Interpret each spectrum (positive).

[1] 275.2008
55.0548 | 4 (C4H7+); 67.0546 | 9 (C5H7+); 69.0702 | 5 (C5H9+); 79.0544 | 9 (C6H7+); 81.0701 | 12 (C6H9+); 83.0857 | 4 (C6H11+); 91.0543 | 17 (C7H7+); 93.0700 | 10 (C7H9+); 95.0856 | 11 (C7H11+); 105.0700 | 14 (C8H9+); 107.0493 | 5 (C7H7O+); 107.0855 | 9 (C8H11+); 109.1013 | 4 (C8H13+); 117.0699 | 6 (C9H9+); 119.0856 | 19 (C9H11+); 121.1013 | 10 (C9H13+); 131.0855 | 11 (C10H11+); 133.1013 | 22 (C10H13+); 135.0806 | 6 (C9H11O+); 135.1169 | 5 (C10H15+); 145.1013 | 11 (C11H13+); 147.1170 | 15 (C11H15+); 149.0963 | 9 (C10H13O+); 157.1014 | 4 (C12H13+); 159.1171 | 9 (C12H15+); 161.0964 | 5 (C11H13O+); 161.1326 | 7 (C12H17+); 163.1119 | 7 (C11H15O+); 171.1168 | 4 (C13H15+); 173.1325 | 6 (C13H17+); 177.1277 | 5 (C12H17O+); 229.1954 | 4 (C17H25+); 239.1797 | 7 (C18H23+); 247.2055 | 3 (C17H27O+); 257.1901 | 15 (C18H25O+); 275.2008 | 100 (C18H27O2+ precursor)
Best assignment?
Composition C18H27O2+; not identified further. RT = 5.2 min

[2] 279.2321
55.0548 | 10 (C4H7+); 57.0704 | 62 (C4H9+); 67.0546 | 70 (C5H7+); 69.0702 | 24 (C5H9+); 79.0544 | 15 (C6H7+); 81.0701 | 92 (C6H9+); 83.0857 | 17 (C6H11+); 85.1013 | 37 (C6H13+); 86.0966 | 16; 91.0543 | 15 (C7H7+); 93.0700 | 27 (C7H9+); 95.0856 | 95 (C7H11+); 97.0647 | 9 (C6H9O+); 97.1012 | 9 (C7H13+); 107.0856 | 22 (C8H11+); 109.1013 | 54 (C8H13+); 113.0962 | 54 (C7H13O+); 119.0856 | 12 (C9H11+); 120.0809 | 12; 121.1013 | 25 (C9H13+); 123.1169 | 23 (C9H15+); 127.1118 | 34; 131.0857 | 9 (C10H11+); 133.1013 | 28 (C10H13+); 135.1169 | 33 (C10H15+); 137.1326 | 14 (C10H17+); 147.1168 | 9 (C11H15+); 149.0234 | 16; 149.0965 | 9 (C10H13O+); 149.1326 | 16 (C11H17+); 151.1123 | 13; 153.1276 | 10; 173.1321 | 10; 243.2109 | 9; 261.2215 | 23 (C18H29O+); 279.2318 | 100 (C18H31O2+ precursor)
What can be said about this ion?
Lipid FA 18:2;O (C18H32O3, [M+H-H2O]+), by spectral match. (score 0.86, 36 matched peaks). RT = 5.2 min

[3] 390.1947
56.0501 | 4; 60.0449 | 5 (C2H6NO+); 69.0702 | 6 (C5H9+); 74.0062 | 18 (C2H4NS+); 76.0218 | 10 (C2H6NS+); 81.0702 | 8 (C6H9+); 84.0446 | 7 (C4H6NO+); 88.0394 | 11 (C3H6NO2+); 93.0700 | 8 (C7H9+); 95.0857 | 6 (C7H11+); 104.0529 | 4; 107.0856 | 5 (C8H11+); 109.1013 | 5 (C8H13+); 116.0165 | 4; 118.0323 | 9 (C4H8NOS+); 120.9956 | 5 (C3H5O3S+); 121.1014 | 5 (C9H13+); 122.0271 | 100 (C3H8NO2S+); 123.1169 | 4 (C9H15+); 130.0500 | 42 (C5H8NO3+); 146.0275 | 8 (C5H8NO2S+); 149.1326 | 12 (C11H17+); 162.0221 | 64 (C5H8NO3S+); 163.1481 | 10 (C12H19+); 164.0377 | 48 (C5H10NO3S+); 172.0426 | 6 (C7H10NO2S+); 177.1269 | 7 (C12H17O+); 178.0534 | 19 (C6H12NO3S+); 191.1433 | 9 (C13H19O+); 209.1538 | 5 (C13H21O2+); 270.1525 | 5 (C14H24NO2S+); 284.1682 | 24 (C15H26NO2S+); 312.1641 | 4; 316.1576 | 8 (C15H26NO4S+); 330.1736 | 26 (C16H28NO4S+); 348.1852 | 4 (C16H30NO5S+)
Which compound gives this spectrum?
Likely formula C18H31NO6S ([M+H]+, ion C18H32NO6S+). Likely class: Carboxylic acids and derivatives. RT = 5.2 min

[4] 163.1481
55.0185 | 3; 55.0548 | 5 (C4H7+); 57.0704 | 4 (C4H9+); 67.0546 | 15 (C5H7+); 69.0703 | 10 (C5H9+); 79.0545 | 50 (C6H7+); 81.0337 | 2; 81.0701 | 37 (C6H9+); 83.0856 | 8 (C6H11+); 91.0543 | 15 (C7H7+); 93.0700 | 76 (C7H9+); 95.0492 | 8; 95.0856 | 32 (C7H11+); 97.0650 | 3; 97.1015 | 2; 105.0701 | 3; 107.0492 | 36; 107.0856 | 73 (C8H11+); 109.1013 | 3; 117.0699 | 12; 119.0855 | 3 (C9H11+); 121.0648 | 5; 121.1013 | 82 (C9H13+); 121.9581 | 4; 133.0283 | 6; 135.0441 | 5; 135.0801 | 3; 135.1168 | 11 (C10H15+); 139.9685 | 2; 145.0647 | 3; 145.1015 | 4; 163.1483 | 100 (C12H19+ precursor)
What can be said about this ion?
Composition C12H19+; not identified further. RT = 5.2 min

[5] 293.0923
55.0548 | 3; 57.0704 | 4; 67.0546 | 7 (C5H7+); 69.0702 | 5; 79.0544 | 5 (C6H7+); 81.0701 | 10; 83.0857 | 4; 91.0543 | 4; 93.0700 | 7; 95.0492 | 6 (C6H7O+); 95.0856 | 11; 97.0649 | 5; 107.0855 | 5; 109.1012 | 6; 117.0574 | 19 (C8H7N+•); 119.0856 | 5; 121.1012 | 6; 131.0855 | 4; 132.0445 | 10 (C8H6NO+); 133.1012 | 4; 137.0961 | 3; 149.0963 | 4; 151.1119 | 11; 159.1168 | 3; 163.1117 | 6; 167.1068 | 7; 176.0344 | 100 (C9H6NO3+); 177.1277 | 4; 219.0914 | 10 (C15H11N2+); 233.0709 | 8 (C15H9N2O+); 247.0868 | 41 (C16H11N2O+); 265.0975 | 16 (C16H13N2O2+); 265.1805 | 7; 275.0818 | 12 (C17H11N2O2+); 275.2004 | 12; 293.0927 | 62 (C17H13N2O3+ precursor)
Best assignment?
Likely formula C17H12N2O3 ([M+H]+, ion C17H13N2O3+). RT = 5.3 min

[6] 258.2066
56.9652 | 3; 57.0704 | 20 (C4H9+); 86.0966 | 100 (C5H12N+); 109.1013 | 2 (C8H13+); 127.1118 | 8 (C8H15O+); 132.1020 | 64 (C6H14NO2+); 212.0234 | 3; 212.2020 | 3 (C13H26NO+); 230.0332 | 2
Identity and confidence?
Putatively Leu-C8:0 (C14H27NO3, [M+H]+): CCCCCCCC(=O)NC(CC(C)C)C(=O)O Isomers are not excluded. RT = 5.3 min

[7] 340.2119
67.0546 | 11 (C5H7+); 72.0812 | 3; 81.0701 | 9 (C6H9+); 95.0856 | 15 (C7H11+); 98.0601 | 43 (C5H8NO+); 105.0700 | 2; 109.1012 | 7 (C8H13+); 116.0707 | 26 (C5H10NO2+); 119.0854 | 4; 144.0657 | 100 (C6H10NO3+); 161.1326 | 7 (C12H17+); 162.0763 | 43 (C6H12NO4+); 179.1431 | 11 (C12H19O+); 234.1855 | 3; 276.1961 | 10 (C17H26NO2+); 294.2068 | 18 (C17H28NO3+); 322.2015 | 2; 340.2141 | 8 (C18H30NO5+ precursor)
Annotation?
Likely formula C18H29NO5 ([M+H]+, ion C18H30NO5+). RT = 5.3 min

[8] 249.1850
55.0548 | 9 (C4H7+); 67.0546 | 17 (C5H7+); 69.0703 | 13 (C5H9+); 71.0859 | 70 (C5H11+); 79.0545 | 18 (C6H7+); 81.0701 | 19 (C6H9+); 83.0493 | 11 (C5H7O+); 91.0543 | 24 (C7H7+); 93.0701 | 26 (C7H9+); 95.0491 | 10 (C6H7O+); 95.0856 | 31 (C7H11+); 97.0649 | 15 (C6H9O+); 99.0805 | 61 (C6H11O+); 105.0702 | 16 (C8H9+); 107.0492 | 32 (C7H7O+); 107.0856 | 22 (C8H11+); 109.0649 | 10 (C7H9O+); 109.1014 | 11 (C8H13+); 117.0696 | 11 (C9H9+); 119.0857 | 20 (C9H11+); 121.1014 | 24 (C9H13+); 131.0855 | 16 (C10H11+); 132.0446 | 8; 133.0648 | 14 (C9H9O+); 133.1012 | 52 (C10H13+); 135.0804 | 23 (C9H11O+); 135.1168 | 21 (C10H15+); 147.1168 | 15 (C11H15+); 151.1118 | 37 (C10H15O+); 153.1274 | 29 (C10H17O+); 167.1433 | 19 (C11H19O+); 189.1639 | 28 (C14H21+); 203.1798 | 17 (C15H23+); 213.1638 | 13 (C16H21+); 231.1745 | 26 (C16H23O+); 249.1853 | 100 (C16H25O2+ precursor)
What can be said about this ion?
Composition C16H25O2+; not identified further. RT = 5.3 min

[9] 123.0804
55.0548 | 4; 56.9653 | 7; 67.0546 | 48 (C5H7+); 79.0181 | 13 (C5H3O+); 79.0545 | 54 (C6H7+); 81.0701 | 43 (C6H9+); 88.0233 | 10; 93.0700 | 7 (C7H9+); 95.0492 | 7 (C6H7O+); 95.0856 | 100 (C7H11+); 100.0244 | 3; 105.0700 | 7 (C8H9+); 123.0805 | 43 (C8H11O+ precursor)
Best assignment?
Composition C8H11O+; not identified further. RT = 5.3 min

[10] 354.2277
55.0547 | 5 (C4H7+); 67.0546 | 19 (C5H7+); 69.0701 | 8 (C5H9+); 79.0546 | 3 (C6H7+); 81.0701 | 26 (C6H9+); 83.0857 | 5 (C6H11+); 84.0446 | 70 (C4H6NO+); 85.0288 | 2 (C4H5O2+); 91.0542 | 3; 93.0700 | 3 (C7H9+); 95.0492 | 2; 95.0856 | 25 (C7H11+); 97.0649 | 2 (C6H9O+); 97.1011 | 5 (C7H13+); 102.0551 | 60 (C4H8NO2+); 105.0701 | 2 (C8H9+); 107.0858 | 5 (C8H11+); 109.1013 | 20 (C8H13+); 119.0857 | 4 (C9H11+); 121.1010 | 3 (C9H13+); 123.1168 | 9 (C9H15+); 130.0500 | 100 (C5H8NO3+); 133.1014 | 6 (C10H13+); 137.1323 | 2 (C10H17+); 147.1169 | 3 (C11H15+); 148.0605 | 97 (C5H10NO4+); 165.1638 | 3; 179.1798 | 2; 188.1062 | 2; 189.1148 | 2; 189.1639 | 9 (C14H21+); 207.1744 | 11 (C14H23O+); 262.2163 | 2; 306.0308 | 3; 308.2227 | 6 (C18H30NO3+); 354.2282 | 37 (C19H32NO5+ precursor)
Best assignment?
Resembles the [M+H-H2O]+ spectrum of 3-hydroxylauroyl glutamic acid (CCCCCCCCCC(O)CC(=O)NC(CCC(=O)O)C(=O)O, m/z 328.2118); the precursor differs by +C2H2. Ion formula C19H32NO5+. Suggests C2H2 more (two carbons and a double bond). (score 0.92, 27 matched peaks). RT = 5.3 min

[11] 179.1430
55.0548 | 3 (C4H7+); 57.0340 | 5 (C3H5O+); 57.0704 | 2 (C4H9+); 67.0546 | 10 (C5H7+); 69.0337 | 2; 69.0702 | 5 (C5H9+); 71.0495 | 3 (C4H7O+); 79.0545 | 7 (C6H7+); 81.0338 | 2; 81.0701 | 23 (C6H9+); 83.0493 | 4 (C5H7O+); 83.0856 | 3 (C6H11+); 85.0649 | 1; 91.0542 | 8 (C7H7+); 93.0700 | 13 (C7H9+); 95.0492 | 3 (C6H7O+); 95.0856 | 36 (C7H11+); 97.0649 | 5 (C6H9O+); 105.0699 | 13 (C8H9+); 107.0856 | 9 (C8H11+); 109.0284 | 5; 109.0647 | 5 (C7H9O+); 109.1012 | 10 (C8H13+); 111.0805 | 4 (C7H11O+); 119.0856 | 25 (C9H11+); 121.1012 | 12 (C9H13+); 123.0442 | 2; 123.0805 | 10 (C8H11O+); 123.1167 | 3 (C9H15+); 133.1012 | 17 (C10H13+); 135.1169 | 19 (C10H15+); 137.0961 | 5 (C9H13O+); 137.1324 | 4 (C10H17+); 151.1118 | 2; 161.1326 | 53 (C12H17+); 179.1431 | 100 (C12H19O+ precursor)
Identity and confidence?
Composition C12H19O+; not identified further. RT = 5.4 min

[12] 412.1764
70.0656 | 1; 71.0493 | 1; 120.0818 | 1; 126.9824 | 2 (C3H4NaO2S+); 130.0498 | 2; 152.0319 | 11 (C5H7NNaO3+); 186.0197 | 42; 224.9825 | 1; 249.1461 | 6 (C13H22NaO3+); 277.2128 | 1; 281.1185 | 3 (C13H22NaO3S+); 283.1342 | 9 (C13H24NaO3S+); 335.2031 | 1; 352.1553 | 2 (C16H27NNaO4S+); 370.1659 | 7 (C16H29NNaO5S+); 394.1639 | 2; 401.1358 | 1; 412.1764 | 100 (C18H31NNaO6S+ precursor)
Best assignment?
Likely formula C18H31NO6S ([M+Na]+, ion C18H31NNaO6S+). RT = 5.4 min

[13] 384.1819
57.0704 | 1 (C4H9+); 67.0545 | 1 (C5H7+); 69.0703 | 1 (C5H9+); 81.0701 | 2 (C6H9+); 83.0856 | 1 (C6H11+); 84.0446 | 6 (C4H6NO+); 93.0701 | 1 (C7H9+); 95.0856 | 1 (C7H11+); 97.1012 | 1; 102.0551 | 4 (C4H8NO2+); 107.0857 | 1; 109.1012 | 1; 118.0321 | 1 (C4H8NOS+); 119.0856 | 1 (C9H11+); 121.1011 | 1 (C9H13+); 122.0271 | 4 (C3H8NO2S+); 130.0500 | 14 (C5H8NO3+); 133.1013 | 1 (C10H13+); 135.1168 | 1 (C10H15+); 148.0605 | 13 (C5H10NO4+); 152.0320 | 9 (C5H7NNaO3+); 164.0381 | 2 (C5H10NO3S+); 175.1485 | 1 (C13H19+); 186.0197 | 4 (C5H9NNaO3S+); 253.1238 | 3 (C12H22NaO2S+); 296.1654 | 3 (C14H27NNaO2S+); 342.1718 | 7 (C15H29NNaO4S+); 366.1699 | 1; 384.1820 | 100 (C17H31NNaO5S+ precursor)
What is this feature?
Likely formula C17H31NO5S ([M+Na]+, ion C17H31NNaO5S+). Likely class: Carboxylic acids and derivatives. Another ion of the same compound would help confirm this. RT = 5.4 min

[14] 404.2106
69.0701 | 2; 71.0859 | 2; 76.0218 | 10 (C2H6NS+); 81.0702 | 4; 83.0493 | 2; 93.0699 | 3; 95.0857 | 5 (C7H11+); 107.0853 | 2; 118.0322 | 12 (C4H8NOS+); 121.1011 | 3; 122.0271 | 100 (C3H8NO2S+); 128.0165 | 3; 130.0502 | 3; 146.0272 | 10 (C5H8NO2S+); 155.1433 | 3; 163.1479 | 3; 164.0377 | 60 (C5H10NO3S+); 195.1742 | 5 (C13H23O+); 213.1308 | 2; 223.1696 | 53 (C14H23O2+); 241.1800 | 9 (C14H25O3+)
Which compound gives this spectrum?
Likely formula C19H33NO6S ([M+H]+, ion C19H34NO6S+). RT = 5.4 min

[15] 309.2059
67.0547 | 5 (C5H7+); 69.0702 | 8 (C5H9+); 71.0859 | 8 (C5H11+); 81.0701 | 14 (C6H9+); 93.0699 | 6 (C7H9+); 95.0492 | 5 (C6H7O+); 95.0857 | 11 (C7H11+); 97.0647 | 6 (C6H9O+); 99.0807 | 6 (C6H11O+); 105.0697 | 5 (C8H9+); 107.0857 | 7 (C8H11+); 109.0649 | 7 (C7H9O+); 109.1014 | 4 (C8H13+); 111.0441 | 15 (C6H7O2+); 113.0598 | 16 (C6H9O2+); 119.0858 | 5 (C9H11+); 123.0808 | 5 (C8H11O+); 125.0595 | 8 (C7H9O2+); 133.1014 | 6 (C10H13+); 135.0803 | 5 (C9H11O+); 135.1171 | 6 (C10H15+); 145.1017 | 7 (C11H13+); 147.1168 | 9 (C11H15+); 151.0755 | 5 (C9H11O2+); 163.1120 | 6 (C11H15O+); 165.1275 | 7 (C11H17O+); 175.1117 | 12 (C12H15O+); 181.1222 | 11 (C11H17O2+); 193.1225 | 23 (C12H17O2+); 195.1384 | 4 (C12H19O2+); 198.0553 | 13; 244.0607 | 13; 245.1906 | 8 (C17H25O+); 273.1852 | 11 (C18H25O2+); 291.1956 | 65 (C18H27O3+); 309.2049 | 100 (C18H29O4+ precursor)
Identity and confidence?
Composition C18H29O4+; not identified further. RT = 5.4 min

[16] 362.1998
55.0184 | 18 (C3H3O+); 55.0548 | 13 (C4H7+); 57.0704 | 4; 67.0546 | 3; 69.0702 | 15 (C5H9+); 71.0859 | 4 (C5H11+); 76.0218 | 62 (C2H6NS+); 81.0701 | 12 (C6H9+); 83.0857 | 30 (C6H11+); 84.0446 | 13 (C4H6NO+); 88.0394 | 8 (C3H6NO2+); 93.0700 | 5 (C7H9+); 95.0857 | 8 (C7H11+); 97.0649 | 5 (C6H9O+); 97.1013 | 28 (C7H13+); 102.0550 | 6 (C4H8NO2+); 107.0856 | 7 (C8H11+); 111.0806 | 3; 111.1169 | 5 (C8H15+); 118.0322 | 100 (C4H8NOS+); 121.1013 | 10 (C9H13+); 122.0271 | 6 (C3H8NO2S+); 130.0500 | 20 (C5H8NO3+); 146.0271 | 91 (C5H8NO2S+); 163.1482 | 13 (C12H19+); 171.1203 | 5 (C10H19S+); 181.1588 | 66 (C12H21O+); 199.1698 | 3; 256.1731 | 55 (C14H26NOS+); 274.1839 | 10 (C14H28NO2S+); 280.1731 | 11 (C16H26NOS+); 298.1837 | 16 (C16H28NO2S+); 302.1788 | 8 (C15H28NO3S+); 303.1627 | 7 (C15H27O4S+); 316.1943 | 17 (C16H30NO3S+); 320.1899 | 4
Best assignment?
Likely formula C17H31NO5S ([M+H]+, ion C17H32NO5S+). RT = 5.4 min.
Structure candidates for C17H31NO5S [M+H]+, most likely first: CCCCCCCCCC(CC(=O)O)SCC(NC(C)=O)C(=O)O (in silico) 0.11; CCCCCCCCCC(O)CC(=O)SCC(NC(C)=O)C(=O)O (in silico) 0.07; none of these 0.82

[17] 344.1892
55.0184 | 5 (C3H3O+); 55.0548 | 5 (C4H7+); 56.0500 | 2; 57.0704 | 2; 60.0449 | 4 (C2H6NO+); 67.0546 | 2; 69.0703 | 5 (C5H9+); 74.0062 | 6 (C2H4NS+); 76.0219 | 15 (C2H6NS+); 81.0701 | 6 (C6H9+); 83.0857 | 12 (C6H11+); 84.0446 | 19 (C4H6NO+); 87.0265 | 2; 93.0700 | 3; 95.0857 | 10 (C7H11+); 97.1013 | 10 (C7H13+); 102.0009 | 10 (C3H4NOS+); 102.0551 | 13 (C4H8NO2+); 107.0856 | 4; 109.1011 | 3; 118.0322 | 16 (C4H8NOS+); 121.1013 | 5 (C9H13+); 130.0500 | 11 (C5H8NO3+); 146.0272 | 8 (C5H8NO2S+); 148.0606 | 3; 163.1483 | 6 (C12H19+); 171.1206 | 4 (C10H19S+); 181.1588 | 33 (C12H21O+); 211.1524 | 3; 214.1628 | 5 (C12H24NS+); 239.1462 | 4; 256.1732 | 100 (C14H26NOS+); 274.1838 | 15 (C14H28NO2S+); 280.1732 | 20 (C16H26NOS+); 298.1836 | 13 (C16H28NO2S+); 316.1945 | 9 (C16H30NO3S+)
What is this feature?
Composition C17H30NO4S+; not identified further. RT = 5.4 min

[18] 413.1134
68.0499 | 3; 70.0655 | 3; 120.0445 | 52 (C7H6NO+); 121.0285 | 5 (C7H5O2+); 132.0448 | 10 (C8H6NO+); 146.0242 | 2; 157.9901 | 7; 176.0014 | 2; 186.0195 | 3; 191.9790 | 3; 240.0663 | 8 (C14H10NO3+); 248.0704 | 20 (C16H10NO2+); 264.0663 | 25 (C16H10NO3+); 275.0820 | 7 (C17H11N2O2+); 276.0660 | 26 (C17H10NO3+); 319.0714 | 7 (C18H11N2O4+); 323.1184 | 5 (C22H15N2O+); 324.1034 | 5; 327.0770 | 7 (C20H11N2O3+); 333.1024 | 2; 334.0869 | 5 (C23H12NO2+); 349.0987 | 4; 350.0796 | 2; 351.1134 | 100 (C23H15N2O2+); 352.0966 | 5 (C23H14NO3+); 367.1057 | 3; 372.1292 | 6; 377.0925 | 7 (C24H13N2O3+); 378.0766 | 4; 395.1033 | 53 (C24H15N2O4+); 413.1131 | 33 (C24H17N2O5+ precursor)
What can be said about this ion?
Tentative composition C24H17N2O5+. RT = 5.4 min

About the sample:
Species named by the depositors: Bacteria
Acquired on: Q Exactive
Treatment: iron added
Strain: JB182
Title: Cheese culture extracts 20190516
